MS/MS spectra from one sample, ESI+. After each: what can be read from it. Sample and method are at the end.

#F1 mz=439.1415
peak_list = {439.1411: (999, "precursor"), 277.0888: (248, "C9H18NaO8+"), 403.1112: 17, 239.0431: 17, 278.0926: 17}
Annotation?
Ion C15H28NaO13+, likely [M+Na]+ of C15H28O13; structure open. Estimated probability 0.98. Retention 0.3 min.
Structure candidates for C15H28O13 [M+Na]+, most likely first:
  OCC(O)COC1OC(CO)C(OC2OC(CO)C(O)C(O)C2O)C(O)C1O, p=8%
  OCC(O)COC1OC(COC2OC(CO)C(O)C(O)C2O)C(O)C(O)C1O, p=4%
  2-(D-glucopyranosyloxy)-3-hydroxypropyl D-galactopyranoside, OCC(COC1OC(CO)C(O)C(O)C1O)OC1OC(CO)C(O)C(O)C1O, p=4%
  OCC1OC(OCC(O)COC2OC(CO)C(O)C(O)C2O)C(O)C(O)C1O, p=4%
  not listed, p=80%

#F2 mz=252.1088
peak_list = {136.0616: (999, "C5H6N5+"), 161.0544: 489, 191.0653: 467, 120.0805: (290, "C8H10N+"), 205.0818: 176, 212.1276: 150, 95.0855: (130, "C7H11+"), 193.0810: 120, 152.0679: 112, 81.0698: (89, "C6H9+"), 109.1012: 84, 69.0699: (67, "C5H9+"), 182.0808: 66, 139.0378: (63, "C7H7O3+"), 107.0853: 62, 57.0701: (58, "C4H9+"), 133.1009: 52, 233.0799: 51}
Identity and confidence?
Ion C10H14N5O3+, likely [M+H]+ of C10H13N5O3; structure open. Estimated probability 0.98. Retention 0.5 min.

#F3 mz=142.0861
peak_list = {142.0860: (999, "precursor"), 114.0912: (657, "C6H12NO+ loss of CO"), 113.9635: 571, 72.0807: (425, "C4H10N+ loss of C3H2O2"), 131.9741: 395, 97.0647: (310, "C6H9O+ loss of CH3NO"), 72.9370: 278, 120.0233: 195, 90.9475: 186, 125.0232: 171, 96.0806: (164, "C6H10N+ loss of CH2O2"), 125.0595: (148, "C7H9O2+ loss of NH3"), 100.0392: (127, "C4H6NO2+ loss of C3H6"), 69.0699: (116, "C5H9+ loss of C2H3NO2"), 56.9424: 107, 115.0389: 96, 71.0854: (94, "C5H11+ loss of C2HNO2"), 84.0807: (86, "C5H10N+ loss of C2H2O2")}
What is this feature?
Ion formula C7H12NO2+; adduct and structure open. Estimated probability 1.00. Retention 1.0 min.

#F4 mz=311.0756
peak_list = {219.0647: (999, "C12H11O4+ loss of C2H4O4"), 249.1064: 367, 191.0698: (325, "C11H11O3+"), 247.0597: (168, "C13H11O5+ loss of CH2O2 + H2O"), 287.0895: 72, 220.0682: 58, 265.0704: (57, "C13H13O6+ loss of CH2O2"), 257.0800: 56, 293.0652: (53, "C14H13O7+ loss of H2O"), 293.2110: 40, 281.1322: 36}
Annotation?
Ion C14H15O8+, likely [M+H]+ of C14H14O8; structure open. Estimated probability 0.99. Retention 2.7 min.

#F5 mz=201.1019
peak_list = {159.0914: (999, "C10H11N2+ loss of C2H2O"), 165.0907: 323, 183.1032: 165, 201.0991: 145, 157.0572: 117, 132.0806: (117, "C9H10N+ loss of C3H3NO"), 137.0958: 104, 155.0961: 97, 57.0701: (95, "C4H9+"), 119.0853: (93, "C9H11+ loss of C3H2N2O"), 93.0698: (86, "C7H9+"), 147.0800: (82, "C10H11O+ loss of C2H2N2"), 79.0541: (78, "C6H7+"), 121.1009: 70, 158.0812: 69, 81.0697: (68, "C6H9+"), 95.0854: 66, 109.1009: 63}
Identity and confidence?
Ion formula C12H13N2O+; adduct and structure open. Estimated probability 0.99. Retention 3.4 min.

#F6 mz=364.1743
peak_list = {364.1761: (999, "precursor"), 186.0392: (874, "C7H8NO5+"), 126.0182: (683, "C5H4NO3+"), 159.1164: (490, "C12H15+"), 320.1483: (479, "C17H22NO5+ loss of C2H4O"), 261.0751: (401, "C14H13O5+"), 187.1476: (374, "C14H19+"), 161.1320: (368, "C12H17+"), 346.1644: (322, "C19H24NO5+ loss of H2O"), 145.1008: (319, "C11H13+"), 300.1588: (304, "C18H22NO3+ loss of CH2O2 + H2O"), 345.2049: 288, 187.1114: (253, "C13H15O+"), 219.0648: (245, "C12H11O4+"), 201.1634: (229, "C15H21+"), 119.0853: (227, "C9H11+"), 86.0598: (220, "C4H8NO+"), 328.1545: (220, "C19H22NO4+ loss of 2 H2O")}
Identity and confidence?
Ion C19H26NO6+, likely [M+H]+ of C19H25NO6; structure open. Estimated probability 0.81. Retention 3.7 min.

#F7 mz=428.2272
peak_list = {111.0438: (999, "C6H7O2+"), 329.1738: (810, "C20H25O4+ loss of CH9NO4"), 177.1270: (646, "C12H17O+"), 357.1687: (381, "C21H25O5+ loss of H9NO3"), 311.1634: (344, "C20H23O3+"), 83.0490: (338, "C5H7O+"), 159.1165: (320, "C12H15+"), 153.0543: (317, "C8H9O3+"), 265.1417: 302, 219.1375: (291, "C14H19O2+"), 109.0282: (248, "C6H5O2+"), 375.1791: (247, "C21H27O6+ loss of 2 H2O + NH3"), 339.1581: (218, "C21H23O4+ loss of H11NO4"), 149.1322: (202, "C11H17+"), 173.1321: (190, "C13H17+"), 105.0697: (182, "C8H9+"), 129.0544: (165, "C6H9O3+"), 161.1321: (156, "C12H17+")}
Identity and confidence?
Ion C21H34NO8+, likely [M+NH4]+ of C21H30O8; structure open. Estimated probability 0.99. Retention 3.8 min.

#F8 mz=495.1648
peak_list = {137.0595: (999, "C8H9O2+"), 163.0750: (313, "C10H11O2+"), 477.1577: 122, 480.2471: 85, 454.2200: 74, 184.0733: 66, 315.0861: (64, "C17H15O6+"), 477.2149: 63, 131.0488: (61, "C9H7O+"), 257.0807: (49, "C15H13O4+"), 161.0593: (46, "C10H9O2+"), 445.1274: (44, "C26H21O7+ loss of CH6O2"), 138.0626: 42, 274.0835: 37, 198.1119: 34, 459.2717: 34, 441.2593: 32}
Identity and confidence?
Tentative composition C27H27O9+. Estimated probability 0.51. Retention 4.1 min.

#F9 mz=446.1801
peak_list = {428.1692: (999, "C23H26NO7+ loss of H2O"), 217.0855: (380, "C13H13O3+"), 243.0647: (254, "C14H11O4+"), 168.1016: (244, "C9H14NO2+"), 261.0753: (226, "C14H13O5+"), 273.0753: (175, "C15H13O5+"), 255.0646: (166, "C15H11O4+"), 429.1729: 159, 229.0855: (153, "C14H13O3+"), 390.0711: 94, 233.0804: (74, "C13H13O4+"), 205.0856: (57, "C12H13O3+"), 156.1016: (54, "C8H14NO2+"), 427.2810: 52, 291.1332: 46, 410.1619: 44, 86.0963: (40, "C5H12N+"), 245.0806: 36}
What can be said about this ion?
Ion C23H28NO8+, likely [M+H]+ of C23H27NO8; structure open. Estimated probability 0.88. Retention 4.1 min.

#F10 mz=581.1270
peak_list = {581.1274: (999, "precursor"), 459.1062: (522, "C26H19O8+"), 259.0595: (482, "C14H11O5+"), 473.1217: (446, "C27H21O8+"), 455.1112: (295, "C27H19O7+"), 287.0543: (256, "C15H11O6+"), 231.0646: (227, "C13H11O4+"), 403.1166: (226, "C24H19O6+"), 517.1118: (198, "C28H21O10+ loss of CH2O2 + H2O"), 431.1117: (182, "C25H19O7+"), 475.0989: 165, 445.1281: (151, "C26H21O7+"), 405.0956: (147, "C23H17O7+"), 427.1175: (146, "C26H19O6+"), 457.0816: 133, 541.1392: 127, 503.0966: (92, "C27H19O10+ loss of C2H6O3"), 389.1004: (90, "C23H17O6+")}
What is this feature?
Ion C29H25O13+, likely [M+H]+ of C29H24O13; structure open. Estimated probability 0.91. Retention 4.4 min.

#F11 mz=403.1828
peak_list = {236.0889: (999, "C10H15NNaO4+"), 403.1809: (838, "precursor"), 362.0685: 146, 316.0628: 93, 237.0923: 66, 344.0577: 63, 274.0528: 54, 385.2011: 39, 343.1618: 38, 356.1850: 33}
Best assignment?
Ion formula C19H28N2NaO6+; adduct and structure open. This ion alone may not settle the call. Estimated probability 0.91. Retention 4.4 min.

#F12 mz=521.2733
peak_list = {251.0909: (999, "C13H15O5+"), 521.2708: (386, "precursor"), 503.2616: (234, "C28H39O8+ loss of H2O"), 485.2464: 161, 109.0647: (133, "C7H9O+"), 127.0751: (118, "C7H11O2+"), 97.0646: (100, "C6H9O+"), 273.0756: (95, "C15H13O5+"), 81.0698: (88, "C6H9+"), 121.1010: (87, "C9H13+"), 175.1114: (86, "C12H15O+"), 467.2384: 82, 173.0956: (72, "C12H13O+"), 119.0854: (69, "C9H11+"), 137.0596: (68, "C8H9O2+"), 189.0906: (68, "C12H13O2+"), 252.0942: 67, 463.2301: (67, "C25H35O8+ loss of C3H6O")}
Best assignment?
Ion formula C28H41O9+; adduct and structure open. Estimated probability 0.95. Retention 4.4 min.

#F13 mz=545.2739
peak_list = {423.2521: (999, "C27H35O4+"), 405.2414: (574, "C27H33O3+"), 545.2792: (398, "precursor"), 311.1998: (313, "C21H27O2+"), 85.0647: (312, "C5H9O+"), 335.1998: (285, "C23H27O2+"), 481.0908: 239, 281.1533: (233, "C19H21O2+"), 309.1841: (229, "C21H25O2+"), 123.0802: (222, "C8H11O+"), 113.0595: (219, "C6H9O2+"), 527.2621: (186, "C30H39O8+ loss of H2O"), 527.0963: 179, 509.2520: (146, "C30H37O7+ loss of 2 H2O"), 424.2555: 137, 387.2308: (136, "C27H31O2+"), 333.1842: (132, "C23H25O2+"), 355.1895: (114, "C22H27O4+")}
Identity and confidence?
Ion formula C30H41O9+; adduct and structure open. Estimated probability 0.95. Retention 4.6 min.

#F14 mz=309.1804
peak_list = {309.1802: (999, "precursor"), 142.0861: (361, "C7H12NO2+"), 156.1017: (336, "C8H14NO2+"), 273.1593: (328, "C16H21N2O2+ loss of 2 H2O"), 291.1696: (237, "C16H23N2O3+ loss of H2O"), 230.9821: 122, 212.9715: 108, 226.9507: 84, 138.0912: (63, "C8H12NO+"), 124.0755: (53, "C7H10NO+"), 154.0860: (47, "C8H12NO2+"), 168.1017: (44, "C9H14NO2+"), 150.0912: (33, "C9H12NO+"), 274.1633: 32, 136.0756: (28, "C8H10NO+"), 292.1732: 28, 286.0859: 25, 287.0447: 23}
Best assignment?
Tentative composition C16H25N2O4+. Estimated probability 0.59. Retention 4.6 min.

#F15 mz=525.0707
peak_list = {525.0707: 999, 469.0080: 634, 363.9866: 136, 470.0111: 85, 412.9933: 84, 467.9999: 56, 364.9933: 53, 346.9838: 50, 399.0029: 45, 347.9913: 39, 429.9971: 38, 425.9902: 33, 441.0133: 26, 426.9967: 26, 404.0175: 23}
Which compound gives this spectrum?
Formula only (level 4): ion C18H12F3N8O8+; adduct uncertain. Retention 4.6 min.

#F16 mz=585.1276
peak_list = {448.0830: 999, 507.0963: (890, "C22H13F2N8O5+ loss of C2H6O3"), 463.1063: 782, 451.0337: 372, 585.1271: (369, "precursor"), 481.1173: 295, 462.0988: 169, 238.0619: 164, 449.0866: 159, 525.1077: (156, "C22H15F2N8O6+ loss of C2H4O2"), 567.1155: (145, "C24H17F2N8O7+ loss of H2O"), 508.0990: 138, 244.9976: 135, 288.0522: 134, 270.0418: 133, 479.1022: (116, "C21H13F2N8O4+"), 464.1102: 108, 433.0233: 93}
What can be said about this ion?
Precursor ion composition C24H19F2N8O8+; no structure assigned. Retention 4.7 min.

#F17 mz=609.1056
peak_list = {272.0676: (999, "C15H12O5+•"), 273.0747: (393, "C15H13O5+"), 243.0648: (282, "C14H11O4+"), 289.0702: (275, "C15H13O6+"), 275.0366: (249, "C14H11O4S+"), 303.0314: (233, "C15H11O5S+"), 263.0553: (184, "C13H11O6+"), 219.0649: (163, "C12H11O4+"), 591.0933: (162, "C30H23O11S+ loss of H2O"), 271.0596: (132, "C15H11O5+"), 573.0844: (118, "C30H21O10S+ loss of 2 H2O"), 191.0699: (116, "C11H11O3+"), 305.0466: (103, "C15H13O5S+"), 235.0603: (90, "C12H11O5+"), 319.0263: (88, "C15H11O6S+"), 291.0324: (79, "C14H11O5S+"), 503.0788: (76, "C27H19O8S+"), 545.0901: (76, "C29H21O9S+ loss of CH2O2 + H2O")}
Identity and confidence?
Ion C30H25O12S+, likely [M+H]+ of C30H24O12S; structure open. Estimated probability 0.93. Retention 5.2 min.

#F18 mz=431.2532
peak_list = {414.2264: (999, "C24H32NO5+ loss of NH3"), 214.1069: (899, "C10H16NO4+"), 164.0702: (811, "C9H10NO2+"), 226.1069: (758, "C11H16NO4+"), 412.2843: 679, 119.0853: (500, "C9H11+"), 161.1321: (487, "C12H17+"), 386.2314: (484, "C23H32NO4+ loss of CH3NO"), 182.0809: (408, "C9H12NO3+"), 413.2942: 393, 105.0698: (304, "C8H9+"), 170.1172: (255, "C9H16NO2+"), 224.0914: (239, "C11H14NO4+"), 182.1170: (232, "C10H16NO2+"), 328.1898: (228, "C20H26NO3+"), 225.1634: (226, "C17H21+"), 163.1478: (206, "C12H19+"), 271.2048: (201, "C19H27O+")}
Best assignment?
Ion formula C24H35N2O5+; adduct and structure open. Estimated probability 0.97. Retention 5.9 min.

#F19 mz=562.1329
peak_list = {527.0961: (999, "C29H19O10+ loss of H2O + NH3"), 545.1067: (334, "C29H21O11+ loss of NH3"), 528.0996: 169, 501.1171: (153, "C28H21O9+ loss of CH3NO2"), 243.0648: (74, "C14H11O4+"), 499.1011: (67, "C28H19O9+ loss of CH5NO2"), 471.1064: (58, "C27H19O8+ loss of C2H5NO3"), 546.1101: 57, 425.1009: (50, "C26H17O6+"), 481.0900: (45, "C28H17O8+ loss of CH7NO3"), 453.0952: (44, "C27H17O7+"), 483.1081: (40, "C28H19O8+ loss of CH5NO3"), 455.1124: 40}
What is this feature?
Ion C29H24NO11+, likely [M+NH4]+ of C29H20O11; structure open. Estimated probability 0.99. Retention 6.0 min.

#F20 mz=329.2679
peak_list = {279.2313: (999, "C18H31O2+ loss of CH6O2"), 81.0697: (763, "C6H9+"), 95.0854: (738, "C7H11+"), 109.1010: (460, "C8H13+"), 67.0542: (450, "C5H7+"), 113.0958: (328, "C7H13O+"), 83.0853: (262, "C6H11+"), 187.1327: (230, "C10H19O3+"), 85.1010: (225, "C6H13+"), 69.0698: (219, "C5H9+"), 123.1165: (216, "C9H15+"), 133.1010: (213, "C10H13+"), 147.1165: (210, "C11H15+"), 99.0803: (195, "C6H11O+"), 137.1322: (175, "C10H17+"), 188.0549: 156, 149.1322: (156, "C11H17+"), 121.1010: (154, "C9H13+")}
What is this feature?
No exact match. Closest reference: FA 18:1;O2 ([M+H]+ 315.2530), shifted by +14.0157 (+CH2). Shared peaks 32, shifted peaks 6. Likely C19H36O4, observed as [M+H]+. Most simply one more CH2 (methylated form or homolog), position undetermined. The link is tentative. Retention 6.5 min.

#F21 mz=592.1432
peak_list = {271.0595: (999, "C15H11O5+"), 575.1173: (815, "C30H23O12+ loss of NH3"), 289.0700: (752, "C15H13O6+"), 287.0541: (539, "C15H11O6+"), 299.0542: (463, "C16H11O6+"), 243.0644: (253, "C14H11O4+"), 203.0698: (194, "C12H11O3+"), 259.0592: (185, "C14H11O5+"), 231.0646: (165, "C13H11O4+"), 288.0609: 153, 576.1201: 148, 245.0801: (137, "C14H13O4+"), 272.0632: 89, 215.0698: (81, "C13H11O3+"), 290.0721: 61, 175.0745: (58, "C11H11O2+"), 95.0854: (47, "C7H11+"), 557.1044: 47}
What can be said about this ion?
Ion C30H26NO12+, likely [M+NH4]+ of C30H22O12; structure open. Estimated probability 0.98. Retention 6.5 min.

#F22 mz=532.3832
peak_list = {89.0595: 999, 195.0026: 845, 133.0857: 729, 57.0701: (524, "C4H9+"), 515.3561: (410, "C28H51O8+ loss of NH3"), 277.2156: (406, "C18H29O2+"), 84.0806: 404, 121.0646: (367, "C8H9O+"), 403.2317: (363, "C20H35O8+"), 165.0906: (308, "C10H13O2+"), 233.1895: (304, "C16H25O+"), 339.2883: (299, "C21H39O3+"), 177.1120: 222, 176.9920: 221, 209.1171: (134, "C12H17O3+"), 147.0799: (128, "C10H11O+"), 87.0439: (115, "C4H7O2+"), 95.0852: (113, "C7H11+")}
Annotation?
Ion formula C28H54NO8+; adduct and structure open. Class: Benzene and substituted derivatives. Estimated probability 0.99. Retention 6.7 min.

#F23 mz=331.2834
peak_list = {109.1010: (999, "C8H13+"), 163.1477: (632, "C12H19+"), 95.0853: (552, "C7H11+"), 313.2157: 529, 188.0550: 499, 81.0697: (494, "C6H9+"), 135.1165: (401, "C10H15+"), 83.0853: (390, "C6H11+"), 69.0698: (380, "C5H9+"), 57.0701: (357, "C4H9+"), 141.0543: 346, 304.1901: 342, 313.2722: (323, "C19H37O3+ loss of H2O"), 123.0439: 317, 71.0855: (314, "C5H11+"), 107.0853: (311, "C8H11+"), 191.1790: 308, 95.0490: (304, "C6H7O+")}
Annotation?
Ion C19H39O4+, likely [M+H]+ of C19H38O4; structure open. Estimated probability 0.97. Retention 6.9 min.

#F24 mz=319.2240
peak_list = {319.2244: (999, "precursor"), 177.1271: (105, "C12H17O+"), 278.1745: 71, 279.1525: 67, 135.0801: (62, "C9H11O+"), 235.1687: (44, "C15H23O2+ loss of C3H9NaO"), 95.0852: (36, "C7H11+"), 273.0836: 32, 60.0446: 28, 81.0698: (27, "C6H9+"), 279.2310: (26, "C18H31O2+ loss of HNaO"), 109.1009: (25, "C8H13+"), 121.1007: (23, "C9H13+"), 69.0698: (23, "C5H9+"), 107.0853: (20, "C8H11+"), 93.0698: (20, "C7H9+"), 263.1639: 18, 57.0700: (16, "C4H9+")}
What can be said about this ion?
Ion formula C18H32NaO3+; adduct and structure open. This ion alone may not settle the call. Estimated probability 0.94. Retention 7.1 min.

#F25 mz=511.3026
peak_list = {511.3018: (999, "precursor"), 385.2338: (375, "C22H34NaO4+"), 386.2369: 37, 377.3192: 14, 89.0596: 14, 339.2877: 14, 198.1122: 13, 128.0340: 13, 426.2595: 12}
Which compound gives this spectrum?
Ion C29H44NaO6+, likely [M+Na]+ of C29H44O6; structure open. Estimated probability 0.95. Retention 7.3 min.
Structure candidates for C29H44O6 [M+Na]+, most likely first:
  CC(C)C1=CC(=O)OC1C(O)C(C)C1CCC2C3CC(=O)C4CC(O)C(O)CC4(C)C3CCC12C, p=34%
  not listed, p=66%

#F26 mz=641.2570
peak_list = {407.1480: (999, "C24H23O6+"), 503.2055: (946, "C30H31O7+"), 521.2159: (926, "C30H33O8+"), 85.0646: (893, "C5H9O+"), 69.0699: (811, "C5H9+"), 293.0804: (769, "C18H13O4+"), 389.1359: 660, 501.3518: 465, 365.1367: (447, "C22H21O5+"), 361.1427: (434, "C23H21O4+"), 379.1539: (405, "C23H23O5+"), 493.2214: (383, "C29H33O7+"), 115.0754: (377, "C6H11O2+"), 475.2139: 370, 581.2357: (369, "C32H37O10+ loss of C2H4O2"), 81.0695: (336, "C6H9+"), 485.1950: 306, 265.0855: (304, "C17H13O3+")}
Which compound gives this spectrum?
Ion C34H41O12+, likely [M+H]+ of C34H40O12; structure open. Estimated probability 0.91. Retention 7.7 min.
Structure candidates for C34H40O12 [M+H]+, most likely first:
  Cochliodone J, CC(=O)OC1(C)C(=O)C2=C(CC3(CCCC(C)O3)OC2)C(=C2C(=O)C(C)(OC(C)=O)C(=O)C3=C2CC2(CCCC(C)O2)OC3)C1=O, p=35%
  CC(=O)OC1(C)C(=O)C2=COC(CCCC(C)O)=CC2=C(C2=C3CC4(CCCC(C)O4)OC=C3C(O)C(C)(OC(C)=O)C2=O)C1=O (in silico), p=3%
  not listed, p=62%

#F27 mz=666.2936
peak_list = {451.1152: (999, "C24H15N6O4+"), 595.2452: (837, "C33H32FN6O4+ loss of C2H5N3"), 666.2948: (394, "precursor"), 623.2759: 257, 424.1280: 245, 412.1561: 234, 596.2487: 172, 398.1407: 139, 407.1255: 130, 452.1185: 110, 184.0731: 105, 350.0549: 94, 434.1116: 93, 433.1022: 87, 147.1166: (83, "C11H15+"), 648.2850: (74, "C35H35FN9O3+ loss of H2O"), 440.1886: 70, 428.1889: 68}
Which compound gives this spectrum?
Formula only (level 4): C35H36FN9O4, [M+H]+. Retention 8.0 min.

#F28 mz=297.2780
peak_list = {95.0854: (999, "C7H11+"), 256.2630: 869, 81.0697: (818, "C6H9+"), 69.0698: (737, "C5H9+"), 83.0854: (725, "C6H11+"), 247.2416: (713, "C18H31+ loss of CH6O2"), 97.1010: (686, "C7H13+"), 135.1166: (661, "C10H15+"), 71.0855: (615, "C5H11+"), 121.1009: (600, "C9H13+"), 109.1010: (545, "C8H13+"), 57.0701: (543, "C4H9+"), 279.2318: 470, 265.2521: (449, "C18H33O+ loss of CH4O"), 67.0542: (433, "C5H7+"), 149.1321: (393, "C11H17+"), 107.0853: (378, "C8H11+"), 93.0697: (322, "C7H9+")}
What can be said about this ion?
Ion formula C19H37O2+; adduct and structure open. Class: Fatty Acyls. Estimated probability 1.00. Retention 8.5 min.

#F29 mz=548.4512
peak_list = {467.3717: (999, "C28H51O5+ loss of C2H11NO2"), 109.1010: (453, "C8H13+"), 67.0542: (192, "C5H7+"), 95.0853: (176, "C7H11+"), 468.3751: 157, 81.0697: (138, "C6H9+"), 57.0701: (118, "C4H9+"), 173.1170: (116, "C9H17O3+"), 71.0854: (96, "C5H11+"), 83.0854: (92, "C6H11+"), 210.1846: (77, "C13H24NO+"), 85.1009: (70, "C6H13+"), 69.0699: (69, "C5H9+"), 155.1063: (49, "C9H15O2+"), 97.1011: (44, "C7H13+"), 484.3979: (43, "C28H54NO5+ loss of C2H8O2"), 93.0699: 40, 123.1165: 39}
What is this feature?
Ion C30H62NO7+, likely [M+NH4]+ of C30H58O7; structure open. Estimated probability 0.94. Retention 9.5 min.

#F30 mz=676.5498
peak_list = {613.4803: (999, "C39H65O5+ loss of C2H9NO"), 277.2157: (679, "C18H29O2+"), 337.2724: (667, "C21H37O3+"), 351.2519: (426, "C21H35O4+"), 81.0697: (415, "C6H9+"), 95.0854: (357, "C7H11+"), 179.1427: (353, "C12H19O+"), 74.0963: 303, 67.0543: (253, "C5H7+"), 135.1166: (235, "C10H15+"), 614.4848: 227, 93.0696: (222, "C7H9+"), 109.1010: (209, "C8H13+"), 69.0699: (189, "C5H9+"), 121.1011: (184, "C9H13+"), 107.0854: (177, "C8H11+"), 339.2883: (172, "C21H39O3+"), 99.0802: (168, "C6H11O+")}
Annotation?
Formula only (level 4): ion C41H74NO6+; adduct uncertain. Retention 10.0 min.

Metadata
Species: Alternaria
Acquired on: Q Exactive
Time: 3 weeks
Extract: ethyl acetate
Material: fungal culture extract
Method: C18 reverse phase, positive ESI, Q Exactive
Data set: Chemical and Genetic Fungal Diversity
MassIVE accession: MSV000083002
